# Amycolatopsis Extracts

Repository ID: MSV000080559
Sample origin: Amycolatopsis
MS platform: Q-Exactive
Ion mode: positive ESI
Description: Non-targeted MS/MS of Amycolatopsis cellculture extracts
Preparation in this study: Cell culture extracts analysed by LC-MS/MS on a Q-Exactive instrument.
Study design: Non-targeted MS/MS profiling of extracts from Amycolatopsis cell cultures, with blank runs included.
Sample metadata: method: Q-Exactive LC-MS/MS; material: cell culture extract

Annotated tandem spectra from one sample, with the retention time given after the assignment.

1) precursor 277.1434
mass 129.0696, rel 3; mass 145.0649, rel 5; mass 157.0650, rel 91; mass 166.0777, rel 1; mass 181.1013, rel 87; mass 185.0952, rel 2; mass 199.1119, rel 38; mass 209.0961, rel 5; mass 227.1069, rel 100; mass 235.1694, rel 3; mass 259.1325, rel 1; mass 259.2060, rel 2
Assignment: Ion formula C16H21O4+; adduct and structure open. Confidence 0.99. It comes off at 3.8 min.
Annotated peaks: 227.1069 C15H15O2+ loss of CH6O2 | 209.0961 C15H13O+ loss of CH8O3 | 199.1119 C14H15O+ loss of C2H6O3 | 181.1013 C14H13+ loss of C2H8O4 | 157.0650 C11H9O+ loss of C5H12O3 | 145.0649 C10H9O+ loss of C6H12O3

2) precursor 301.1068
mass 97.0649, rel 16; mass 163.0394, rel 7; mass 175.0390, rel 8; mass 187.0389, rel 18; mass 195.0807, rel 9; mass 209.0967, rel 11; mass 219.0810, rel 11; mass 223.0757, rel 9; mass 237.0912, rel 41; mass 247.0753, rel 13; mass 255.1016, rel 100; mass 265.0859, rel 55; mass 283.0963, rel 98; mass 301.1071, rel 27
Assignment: Ion C17H17O5+, likely [M+H]+ of C17H16O5; structure open. Confidence 0.94. It comes off at 4.1 min.
Annotated peaks: 301.1071 precursor | 283.0963 C17H15O4+ loss of H2O | 265.0859 C17H13O3+ loss of 2 H2O | 255.1016 C16H15O3+ loss of CH2O2 | 247.0753 C17H11O2+ loss of 3 H2O | 237.0912 C16H13O2+ loss of CH2O2 + H2O | 223.0757 C15H11O2+ loss of C2H6O3 | 219.0810 C16H11O+ loss of CH6O4 | 209.0967 C15H13O+ loss of C2H4O4 | 195.0807 C14H11O+ loss of C3H6O4 | 187.0389 C11H7O3+ loss of C6H10O2 | 175.0390 C10H7O3+ loss of C7H10O2 | 163.0394 C9H7O3+ loss of C8H10O2 | 97.0649 C6H9O+

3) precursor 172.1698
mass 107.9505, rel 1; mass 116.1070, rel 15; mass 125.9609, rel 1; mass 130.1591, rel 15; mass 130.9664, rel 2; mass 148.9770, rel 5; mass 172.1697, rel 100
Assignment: Ion C10H22NO+, likely [M+H]+ of C10H21NO; structure open. Likely class: Carboxylic acids and derivatives. Confidence 0.97. It comes off at 4.1 min.
Possible structures for C10H21NO [M+H]+ (probability): N,N-Dibutylacetamide, CCCCN(CCCC)C(C)=O, p=0.17 | not listed, p=0.83
Annotated peaks: 172.1697 precursor | 130.1591 C8H20N+ loss of C2H2O | 116.1070 C6H14NO+ loss of C4H8

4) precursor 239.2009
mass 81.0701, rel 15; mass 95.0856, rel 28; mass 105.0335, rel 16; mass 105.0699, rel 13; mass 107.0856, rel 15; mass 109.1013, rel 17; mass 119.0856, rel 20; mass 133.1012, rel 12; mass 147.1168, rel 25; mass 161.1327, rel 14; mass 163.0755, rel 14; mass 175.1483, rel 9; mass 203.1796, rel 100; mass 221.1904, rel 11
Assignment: Ion C15H27O2+, likely [M+H]+ of C15H26O2; structure open. Confidence 0.98. It comes off at 3.6 min.
Annotated peaks: 221.1904 C15H25O+ loss of H2O | 203.1796 C15H23+ loss of 2 H2O | 175.1483 C13H19+ loss of C2H8O2 | 161.1327 C12H17+ loss of C3H10O2 | 119.0856 C9H11+ loss of C6H16O2 | 109.1013 C8H13+ loss of C7H14O2 | 107.0856 C8H11+ loss of C7H16O2 | 105.0699 C8H9+ loss of C7H18O2 | 95.0856 C7H11+ loss of C8H16O2 | 81.0701 C6H9+ loss of C9H18O2

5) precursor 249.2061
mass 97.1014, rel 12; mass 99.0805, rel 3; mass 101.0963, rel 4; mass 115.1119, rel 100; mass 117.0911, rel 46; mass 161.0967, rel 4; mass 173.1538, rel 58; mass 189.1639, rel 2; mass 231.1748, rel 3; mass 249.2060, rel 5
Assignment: Ion C13H29O4+, likely [M+H]+ of C13H28O4; structure open. Likely class: Organooxygen compounds. Confidence 0.98. It comes off at 4.0 min.
Possible structures for C13H28O4 [M+H]+ (probability): Tri(propylene glycol) butyl ether, CCCCOCC(C)OCC(C)OCC(C)O, p=0.30 | 2-[2-(2-butoxypropoxy)propoxy]propan-1-ol, CCCCOC(C)COC(C)COC(C)CO, p=0.08 | 1-[1-(2-butoxypropoxy)propan-2-yloxy]propan-2-ol, CCCCOC(C)COCC(C)OCC(C)O, p=0.04 | not listed, p=0.58
Annotated peaks: 249.2060 precursor | 173.1538 C10H21O2+ loss of C3H8O2 | 117.0911 C6H13O2+ loss of C7H16O2 | 115.1119 C7H15O+ loss of C6H14O3 | 97.1014 C7H13+ loss of C6H16O4

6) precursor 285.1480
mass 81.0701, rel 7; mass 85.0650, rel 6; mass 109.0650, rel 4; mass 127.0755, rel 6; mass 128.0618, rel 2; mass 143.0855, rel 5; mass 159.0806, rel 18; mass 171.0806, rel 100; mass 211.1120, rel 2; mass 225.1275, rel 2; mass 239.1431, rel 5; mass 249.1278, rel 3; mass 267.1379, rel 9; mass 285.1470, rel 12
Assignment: Ion formula C18H21O3+; adduct and structure open. Confidence 1.00. It comes off at 3.8 min.
Annotated peaks: 285.1470 precursor | 267.1379 C18H19O2+ loss of H2O | 239.1431 C17H19O+ loss of CH2O2 | 171.0806 C12H11O+ loss of C6H10O2 | 159.0806 C11H11O+ loss of C7H10O2 | 143.0855 C11H11+ loss of C7H10O3 | 127.0755 C7H11O2+ loss of C11H10O | 109.0650 C7H9O+ loss of C11H12O2 | 85.0650 C5H9O+ | 81.0701 C6H9+

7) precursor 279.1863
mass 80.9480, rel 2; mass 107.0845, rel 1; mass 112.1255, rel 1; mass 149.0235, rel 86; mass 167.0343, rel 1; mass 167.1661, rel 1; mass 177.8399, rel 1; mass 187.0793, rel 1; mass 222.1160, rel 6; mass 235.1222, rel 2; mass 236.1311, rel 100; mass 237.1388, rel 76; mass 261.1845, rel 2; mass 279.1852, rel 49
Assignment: Ion formula C19H23N2+; adduct and structure open. Confidence 0.91. It comes off at 4.0 min.
Annotated peaks: 279.1852 precursor | 237.1388 C16H17N2+ loss of C3H6 | 236.1311 C16H16N2+•

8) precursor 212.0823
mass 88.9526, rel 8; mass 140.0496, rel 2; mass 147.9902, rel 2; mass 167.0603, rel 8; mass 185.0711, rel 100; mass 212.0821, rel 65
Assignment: Ion C12H10N3O+, likely [M+H]+ of C12H9N3O; structure open. Confidence 1.00. It comes off at 3.6 min.
Possible structures for C12H9N3O [M+H]+ (probability): 9H-pyrido[3,4-b]indole-3-carboxamide, NC(=O)c1cc2c(cn1)[nH]c1ccccc12, p=0.18 | 9H-Pyrido[3,4-b]indole-1-carboxamide, NC(=O)c1nccc2c1[nH]c1ccccc12, p=0.17 | not listed, p=0.65
Annotated peaks: 212.0821 precursor | 185.0711 C11H9N2O+ loss of HCN | 167.0603 C11H7N2+ loss of CH3NO

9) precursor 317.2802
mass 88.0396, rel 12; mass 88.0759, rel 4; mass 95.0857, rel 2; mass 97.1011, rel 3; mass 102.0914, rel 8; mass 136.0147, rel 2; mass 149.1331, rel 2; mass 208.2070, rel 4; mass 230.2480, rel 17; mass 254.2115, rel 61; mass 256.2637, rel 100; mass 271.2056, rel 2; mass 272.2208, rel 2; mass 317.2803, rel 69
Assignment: Ion formula C17H37N2O3+; adduct and structure open. Confidence 0.94. It comes off at 4.4 min.
Annotated peaks: 317.2803 precursor | 256.2637 C16H34NO+ loss of CH3NO2 | 254.2115 C15H28NO2+ loss of C2H9NO | 230.2480 C14H32NO+ loss of C3H5NO2 | 102.0914 C5H12NO+ | 88.0396 C3H6NO2+

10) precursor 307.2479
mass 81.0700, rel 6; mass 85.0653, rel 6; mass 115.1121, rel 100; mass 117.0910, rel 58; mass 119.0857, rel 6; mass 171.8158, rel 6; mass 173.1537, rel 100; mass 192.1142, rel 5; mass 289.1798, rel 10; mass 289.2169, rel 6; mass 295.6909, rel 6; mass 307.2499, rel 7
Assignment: Ion C16H35O5+, likely [M+H]+ of C16H34O5; structure open. Likely class: Organooxygen compounds. Confidence 0.97. It comes off at 4.5 min.
Annotated peaks: 307.2499 precursor | 173.1537 C10H21O2+ loss of C6H14O3 | 119.0857 C9H11+ loss of C7H24O5 | 117.0910 C6H13O2+ loss of C10H22O3 | 115.1121 C7H15O+ loss of C9H20O4 | 85.0653 C5H9O+ | 81.0700 C6H9+

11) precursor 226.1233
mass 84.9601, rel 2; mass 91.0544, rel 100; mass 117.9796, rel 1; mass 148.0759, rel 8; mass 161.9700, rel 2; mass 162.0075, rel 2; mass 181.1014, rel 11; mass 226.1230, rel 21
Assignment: Ion formula C15H16NO+; adduct and structure open. Confidence 1.00. It comes off at 4.4 min.
Annotated peaks: 226.1230 precursor | 181.1014 C14H13+ loss of CH3NO | 148.0759 C9H10NO+ loss of C6H6 | 91.0544 C7H7+ loss of C8H9NO

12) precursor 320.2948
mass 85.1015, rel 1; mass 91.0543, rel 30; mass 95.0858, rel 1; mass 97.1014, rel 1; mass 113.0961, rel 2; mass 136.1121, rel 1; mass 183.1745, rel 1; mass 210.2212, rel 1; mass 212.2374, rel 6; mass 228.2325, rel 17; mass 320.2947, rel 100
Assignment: Ion formula C21H38NO+; adduct and structure open. Likely class: Benzene and substituted derivatives. Confidence 1.00. It comes off at 4.2 min.
Annotated peaks: 320.2947 precursor | 228.2325 C14H30NO+ loss of C7H8 | 212.2374 C14H30N+ loss of C7H8O | 113.0961 C7H13O+ | 91.0543 C7H7+

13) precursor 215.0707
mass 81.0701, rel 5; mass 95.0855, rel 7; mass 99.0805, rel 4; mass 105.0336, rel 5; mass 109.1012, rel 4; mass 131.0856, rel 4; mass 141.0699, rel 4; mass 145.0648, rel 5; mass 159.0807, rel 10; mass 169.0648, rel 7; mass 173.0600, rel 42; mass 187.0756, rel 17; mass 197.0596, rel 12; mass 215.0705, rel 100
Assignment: Ion formula C13H11O3+; adduct and structure open. Confidence 1.00. It comes off at 3.8 min.
Annotated peaks: 215.0705 precursor | 197.0596 C13H9O2+ loss of H2O | 187.0756 C12H11O2+ loss of CO | 173.0600 C11H9O2+ loss of C2H2O | 169.0648 C12H9O+ loss of CH2O2 | 159.0807 C11H11O+ loss of C2O2 | 145.0648 C10H9O+ loss of C3H2O2 | 141.0699 C11H9+ loss of C2H2O3 | 131.0856 C10H11+ loss of C3O3 | 105.0336 C7H5O+ loss of C6H6O2

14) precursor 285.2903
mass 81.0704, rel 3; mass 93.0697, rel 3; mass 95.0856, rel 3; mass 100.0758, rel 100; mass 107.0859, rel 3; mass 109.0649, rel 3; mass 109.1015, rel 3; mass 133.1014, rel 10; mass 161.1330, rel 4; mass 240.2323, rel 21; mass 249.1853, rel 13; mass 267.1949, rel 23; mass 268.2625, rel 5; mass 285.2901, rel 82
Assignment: Ion formula C17H37N2O+; adduct and structure open. Confidence 0.99. It comes off at 4.5 min.
Annotated peaks: 285.2901 precursor | 268.2625 C17H34NO+ loss of NH3 | 240.2323 C15H30NO+ loss of C2H7N | 133.1014 C10H13+ loss of C7H24N2O | 100.0758 C5H10NO+ loss of C12H27N

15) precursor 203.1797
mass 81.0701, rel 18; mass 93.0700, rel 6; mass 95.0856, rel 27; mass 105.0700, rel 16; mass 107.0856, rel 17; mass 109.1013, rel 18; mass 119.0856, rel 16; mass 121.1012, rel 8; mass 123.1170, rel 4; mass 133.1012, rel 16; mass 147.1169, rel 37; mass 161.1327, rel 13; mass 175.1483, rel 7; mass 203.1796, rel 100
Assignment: Ion formula C15H23+; adduct and structure open. Confidence 1.00. It comes off at 3.6 min.
Annotated peaks: 203.1796 precursor | 175.1483 C13H19+ loss of C2H4 | 161.1327 C12H17+ loss of C3H6 | 147.1169 C11H15+ loss of C4H8 | 133.1012 C10H13+ loss of C5H10 | 123.1170 C9H15+ loss of C6H8 | 121.1012 C9H13+ loss of C6H10 | 119.0856 C9H11+ loss of C6H12 | 109.1013 C8H13+ loss of C7H10 | 107.0856 C8H11+ loss of C7H12 | 105.0700 C8H9+ loss of C7H14 | 95.0856 C7H11+ loss of C8H12 | 93.0700 C7H9+ loss of C8H14 | 81.0701 C6H9+ loss of C9H14

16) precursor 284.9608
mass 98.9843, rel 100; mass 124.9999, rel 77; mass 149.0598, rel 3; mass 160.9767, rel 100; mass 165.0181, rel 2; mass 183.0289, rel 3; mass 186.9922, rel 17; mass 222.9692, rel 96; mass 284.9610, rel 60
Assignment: Putatively Tris(2-chloroethyl) phosphate (C6H12Cl3O4P, [M+H]+): O=P(OCCCl)(OCCCl)OCCCl. Compound class: Organic acids and derivatives / Organic phosphoric acids and derivatives. It comes off at 3.7 min.

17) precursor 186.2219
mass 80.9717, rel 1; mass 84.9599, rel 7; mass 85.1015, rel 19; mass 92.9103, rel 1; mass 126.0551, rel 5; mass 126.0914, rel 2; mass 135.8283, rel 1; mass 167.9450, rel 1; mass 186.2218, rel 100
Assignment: Ion formula C12H28N+; adduct and structure open. Likely class: Organonitrogen compounds. Confidence 0.99. It comes off at 4.5 min.
Annotated peaks: 186.2218 precursor | 85.1015 C6H13+ loss of C6H15N

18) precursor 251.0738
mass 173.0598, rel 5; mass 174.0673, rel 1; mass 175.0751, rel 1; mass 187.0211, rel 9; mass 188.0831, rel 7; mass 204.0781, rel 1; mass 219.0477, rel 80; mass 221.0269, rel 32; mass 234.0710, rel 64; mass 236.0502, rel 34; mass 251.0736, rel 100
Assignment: Ion formula C13H15O3S+; adduct and structure open. Confidence 0.98. It comes off at 3.9 min.
Annotated peaks: 251.0736 precursor | 236.0502 C12H12O3S+• | 234.0710 C13H14O2S+• | 221.0269 C11H9O3S+ loss of C2H6 | 219.0477 C12H11O2S+ loss of CH4O | 187.0211 C11H7OS+ loss of C2H8O2 | 173.0598 C11H9O2+ loss of C2H6OS

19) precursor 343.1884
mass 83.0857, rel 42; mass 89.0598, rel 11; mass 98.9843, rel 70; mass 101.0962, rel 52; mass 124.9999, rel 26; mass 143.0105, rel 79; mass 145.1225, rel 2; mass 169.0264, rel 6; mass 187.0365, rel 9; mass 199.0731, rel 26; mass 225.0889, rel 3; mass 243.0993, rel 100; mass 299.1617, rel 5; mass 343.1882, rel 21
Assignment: Ion C14H32O7P+, likely [M+H]+ of C14H31O7P; structure open. Likely class: Organic phosphoric acids and derivatives. Confidence 0.99. It comes off at 4.1 min.
Possible structures for C14H31O7P [M+H]+ (probability): bis(2-butoxyethyl) 2-hydroxyethyl phosphate, CCCCOCCOP(=O)(OCCO)OCCOCCCC, p=0.59 | CCCCOCCOCCOP(=O)(O)OCCOCCCC (in silico), p=0.05 | not listed, p=0.36
Annotated peaks: 343.1882 precursor | 299.1617 C12H28O6P+ loss of C2H4O | 243.0993 C8H20O6P+ loss of C6H12O | 199.0731 C6H16O5P+ loss of C8H16O2 | 187.0365 C4H12O6P+ loss of C10H20O | 169.0264 C4H10O5P+ loss of C10H22O2 | 143.0105 C2H8O5P+ | 124.9999 C2H6O4P+ | 101.0962 C6H13O+ | 98.9843 H4O4P+ | 89.0598 C4H9O2+ | 83.0857 C6H11+

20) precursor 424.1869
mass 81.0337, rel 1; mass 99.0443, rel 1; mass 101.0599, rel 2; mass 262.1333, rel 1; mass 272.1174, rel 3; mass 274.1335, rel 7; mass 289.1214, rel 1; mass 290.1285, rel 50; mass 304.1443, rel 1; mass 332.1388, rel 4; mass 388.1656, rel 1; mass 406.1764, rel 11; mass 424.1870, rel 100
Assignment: Best ion formula, uncertain: C23H26N3O5+. Confidence 0.66. It comes off at 4.2 min.
Annotated peaks: 424.1870 precursor | 406.1764 C23H24N3O4+ loss of H2O | 332.1388 C20H18N3O2+ loss of C3H8O3 | 290.1285 C18H16N3O+ loss of C5H10O4 | 274.1335 C18H16N3+ loss of C5H10O5 | 272.1174 C18H14N3+ loss of C5H12O5

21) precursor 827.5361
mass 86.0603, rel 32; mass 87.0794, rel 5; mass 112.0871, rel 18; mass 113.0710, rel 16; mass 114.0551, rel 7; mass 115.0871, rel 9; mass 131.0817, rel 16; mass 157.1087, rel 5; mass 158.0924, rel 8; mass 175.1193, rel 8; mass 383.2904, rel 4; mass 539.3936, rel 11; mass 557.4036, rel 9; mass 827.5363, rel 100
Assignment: Ion C38H71N10O10+, likely [M+H]+ of C38H70N10O10; structure open. Confidence 0.90. It comes off at 4.5 min.
Annotated peaks: 827.5363 precursor | 175.1193 C6H15N4O2+ | 158.0924 C6H12N3O2+ | 157.1087 C6H13N4O+ | 131.0817 C5H11N2O2+ | 115.0871 C5H11N2O+ | 114.0551 C5H8NO2+ | 113.0710 C5H9N2O+ | 112.0871 C5H10N3+ | 86.0603 C4H8NO+

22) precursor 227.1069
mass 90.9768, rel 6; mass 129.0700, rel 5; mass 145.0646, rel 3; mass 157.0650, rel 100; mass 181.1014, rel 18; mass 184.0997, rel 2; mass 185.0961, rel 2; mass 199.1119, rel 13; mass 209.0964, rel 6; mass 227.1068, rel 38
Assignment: Ion formula C15H15O2+; adduct and structure open. Confidence 1.00. It comes off at 3.8 min.
Annotated peaks: 227.1068 precursor | 209.0964 C15H13O+ loss of H2O | 199.1119 C14H15O+ loss of CO | 181.1014 C14H13+ loss of CH2O2 | 157.0650 C11H9O+ loss of C4H6O | 129.0700 C10H9+ loss of C5H6O2

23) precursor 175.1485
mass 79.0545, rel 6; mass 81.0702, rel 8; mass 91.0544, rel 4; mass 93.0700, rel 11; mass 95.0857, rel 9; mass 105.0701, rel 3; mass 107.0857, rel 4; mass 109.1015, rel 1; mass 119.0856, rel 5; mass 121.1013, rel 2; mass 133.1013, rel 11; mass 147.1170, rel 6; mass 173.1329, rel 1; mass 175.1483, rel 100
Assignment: Ion formula C13H19+; adduct and structure open. Confidence 1.00. It comes off at 4.3 min.
Annotated peaks: 175.1483 precursor | 147.1170 C11H15+ loss of C2H4 | 133.1013 C10H13+ loss of C3H6 | 121.1013 C9H13+ loss of C4H6 | 119.0856 C9H11+ loss of C4H8 | 109.1015 C8H13+ loss of C5H6 | 107.0857 C8H11+ loss of C5H8 | 105.0701 C8H9+ loss of C5H10 | 95.0857 C7H11+ loss of C6H8 | 93.0700 C7H9+ loss of C6H10 | 91.0544 C7H7+ loss of C6H12 | 81.0702 C6H9+ loss of C7H10 | 79.0545 C6H7+ loss of C7H12

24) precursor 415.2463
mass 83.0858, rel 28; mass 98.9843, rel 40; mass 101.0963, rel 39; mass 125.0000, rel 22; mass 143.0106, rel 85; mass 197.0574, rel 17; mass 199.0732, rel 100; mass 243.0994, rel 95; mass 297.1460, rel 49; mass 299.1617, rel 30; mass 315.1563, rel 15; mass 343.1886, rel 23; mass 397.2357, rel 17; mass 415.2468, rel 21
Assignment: C18H39O8P, [M+H]+: O(CCOP(=O)(OCCOCCCC)OCCOCCCC)CCC(C)O or an isomer (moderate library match). It comes off at 4.5 min.
Annotated peaks: 415.2468 precursor | 397.2357 C18H38O7P+ loss of H2O | 343.1886 C14H32O7P+ loss of C4H8O | 315.1563 C12H28O7P+ loss of C6H12O | 299.1617 C12H28O6P+ loss of C6H12O2 | 297.1460 C12H26O6P+ loss of C6H14O2 | 243.0994 C8H20O6P+ loss of C10H20O2 | 199.0732 C6H16O5P+ | 197.0574 C6H14O5P+ | 143.0106 C2H8O5P+ | 125.0000 C2H6O4P+ | 101.0963 C6H13O+ | 98.9843 H4O4P+ | 83.0858 C6H11+

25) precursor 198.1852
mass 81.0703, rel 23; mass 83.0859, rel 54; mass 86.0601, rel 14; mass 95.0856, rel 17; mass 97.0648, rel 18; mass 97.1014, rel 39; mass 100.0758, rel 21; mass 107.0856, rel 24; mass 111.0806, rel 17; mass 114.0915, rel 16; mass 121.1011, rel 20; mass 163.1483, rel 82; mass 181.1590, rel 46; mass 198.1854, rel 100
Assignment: Ion formula C12H24NO+; adduct and structure open. Confidence 1.00. It comes off at 3.7 min.
Annotated peaks: 198.1854 precursor | 181.1590 C12H21O+ loss of NH3 | 163.1483 C12H19+ loss of H2O + NH3 | 121.1011 C9H13+ loss of C3H11NO | 114.0915 C6H12NO+ loss of C6H12 | 111.0806 C7H11O+ loss of C5H13N | 107.0856 C8H11+ loss of C4H13NO | 100.0758 C5H10NO+ loss of C7H14 | 97.1014 C7H13+ loss of C5H11NO | 97.0648 C6H9O+ loss of C6H15N | 95.0856 C7H11+ loss of C5H13NO | 86.0601 C4H8NO+ loss of C8H16 | 83.0859 C6H11+ loss of C6H13NO | 81.0703 C6H9+ loss of C6H15NO

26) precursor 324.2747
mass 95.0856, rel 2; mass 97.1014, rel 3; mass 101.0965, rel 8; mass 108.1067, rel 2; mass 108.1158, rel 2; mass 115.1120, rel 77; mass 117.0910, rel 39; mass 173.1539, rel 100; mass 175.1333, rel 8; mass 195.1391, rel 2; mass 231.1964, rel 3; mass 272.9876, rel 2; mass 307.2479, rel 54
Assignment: Ion C16H38NO5+, likely [M+NH4]+ of C16H34O5; structure open. Likely class: Organooxygen compounds. Confidence 0.99. It comes off at 4.5 min.
Possible structures for C16H34O5 [M+NH4]+ (probability): CCCCOCC(C)OCC(C)OCC(C)OCC(C)O, p=0.45 | 3-[3-[3-(3-butoxypropoxy)propoxy]propoxy]propan-1-ol, CCCCOCCCOCCCOCCCOCCCO, p=0.16 | 2-[2-[2-(2-butoxypropoxy)propoxy]propoxy]propan-1-ol, CCCCOC(C)COC(C)COC(C)COC(C)CO, p=0.04 | not listed, p=0.35
Annotated peaks: 307.2479 C16H35O5+ loss of NH3 | 175.1333 C9H19O3+ loss of C7H19NO2 | 173.1539 C10H21O2+ loss of C6H17NO3 | 117.0910 C6H13O2+ | 115.1120 C7H15O+ | 101.0965 C6H13O+

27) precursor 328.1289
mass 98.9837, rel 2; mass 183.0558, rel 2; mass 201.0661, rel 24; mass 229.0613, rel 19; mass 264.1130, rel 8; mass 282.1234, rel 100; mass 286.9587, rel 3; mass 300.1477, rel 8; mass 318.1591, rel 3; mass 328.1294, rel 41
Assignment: Ion C17H18N3O4+, likely [M+H]+ of C17H17N3O4; structure open. Confidence 0.80. It comes off at 3.7 min.
Annotated peaks: 328.1294 precursor | 282.1234 C16H16N3O2+ loss of CH2O2 | 264.1130 C16H14N3O+ loss of CH2O2 + H2O | 229.0613 C12H9N2O3+ loss of C5H9NO | 201.0661 C11H9N2O2+ loss of C6H9NO2

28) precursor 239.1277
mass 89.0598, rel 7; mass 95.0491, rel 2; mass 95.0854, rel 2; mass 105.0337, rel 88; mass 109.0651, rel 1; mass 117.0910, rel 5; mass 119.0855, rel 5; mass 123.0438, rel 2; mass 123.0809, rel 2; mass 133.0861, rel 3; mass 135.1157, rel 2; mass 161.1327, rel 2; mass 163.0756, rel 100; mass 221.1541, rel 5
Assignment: Ion C13H19O4+, likely [M+H]+ of C13H18O4; structure open. Likely class: Benzene and substituted derivatives. Confidence 0.97. It comes off at 3.8 min.
Annotated peaks: 163.0756 C10H11O2+ loss of C3H8O2 | 119.0855 C9H11+ loss of C4H8O4 | 117.0910 C6H13O2+ loss of C7H6O2 | 105.0337 C7H5O+ loss of C6H14O3 | 89.0598 C4H9O2+ loss of C9H10O2

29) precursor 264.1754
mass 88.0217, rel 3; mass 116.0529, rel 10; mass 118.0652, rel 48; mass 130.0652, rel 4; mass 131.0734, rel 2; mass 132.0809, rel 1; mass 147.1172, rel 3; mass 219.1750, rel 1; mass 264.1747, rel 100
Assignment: Ion formula C19H22N+; adduct and structure open. Confidence 0.99. It comes off at 3.9 min.
Possible structures for C19H21N [M+H]+ (probability): 3-(5-phenylpentyl)-1H-indole, c1ccc(CCCCCc2c[nH]c3ccccc23)cc1, p=0.18 | not listed, p=0.82
Annotated peaks: 264.1747 precursor | 147.1172 C11H15+ loss of C8H7N | 130.0652 C9H8N+ loss of C10H14 | 118.0652 C8H8N+ loss of C11H14

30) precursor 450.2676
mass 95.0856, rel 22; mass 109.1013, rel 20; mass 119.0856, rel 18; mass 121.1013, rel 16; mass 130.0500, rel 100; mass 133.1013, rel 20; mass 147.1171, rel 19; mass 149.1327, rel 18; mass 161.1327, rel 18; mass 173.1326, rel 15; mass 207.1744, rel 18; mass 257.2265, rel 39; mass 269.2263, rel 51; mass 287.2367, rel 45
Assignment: Ion formula C25H40NO4S+; adduct and structure open. Confidence 0.92. It comes off at 4.1 min.
Annotated peaks: 287.2367 C20H31O+ loss of C5H9NO3S | 269.2263 C20H29+ loss of C5H11NO4S | 257.2265 C19H29+ loss of C6H11NO4S | 207.1744 C14H23O+ | 173.1326 C13H17+ | 161.1327 C12H17+ | 149.1327 C11H17+ | 147.1171 C11H15+ | 133.1013 C10H13+ | 130.0500 C5H8NO3+ | 121.1013 C9H13+ | 119.0856 C9H11+ | 109.1013 C8H13+ | 95.0856 C7H11+

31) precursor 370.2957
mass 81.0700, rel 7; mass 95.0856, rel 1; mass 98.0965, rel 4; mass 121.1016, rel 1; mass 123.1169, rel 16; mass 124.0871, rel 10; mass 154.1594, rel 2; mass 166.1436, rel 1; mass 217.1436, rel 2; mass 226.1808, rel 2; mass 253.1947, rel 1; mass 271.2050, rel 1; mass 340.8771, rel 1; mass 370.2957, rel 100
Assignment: Ion formula C21H40NO4+; adduct and structure open. Confidence 1.00. It comes off at 3.9 min.
Annotated peaks: 370.2957 precursor | 271.2050 C19H27O+ loss of C2H13NO3 | 253.1947 C19H25+ loss of C2H15NO4 | 226.1808 C13H24NO2+ loss of C8H16O2 | 217.1436 C11H21O4+ loss of C10H19N | 154.1594 C10H20N+ | 123.1169 C9H15+ | 121.1016 C9H13+ | 98.0965 C6H12N+ | 95.0856 C7H11+ | 81.0700 C6H9+

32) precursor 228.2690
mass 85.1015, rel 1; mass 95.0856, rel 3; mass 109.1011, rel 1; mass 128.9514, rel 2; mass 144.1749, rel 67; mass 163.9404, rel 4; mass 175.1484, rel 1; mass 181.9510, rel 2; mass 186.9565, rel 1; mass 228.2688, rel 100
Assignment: Ion formula C15H34N+; adduct and structure open. Likely class: Organonitrogen compounds. Confidence 0.99. It comes off at 4.4 min.
Annotated peaks: 228.2688 precursor | 144.1749 C9H22N+ loss of C6H12
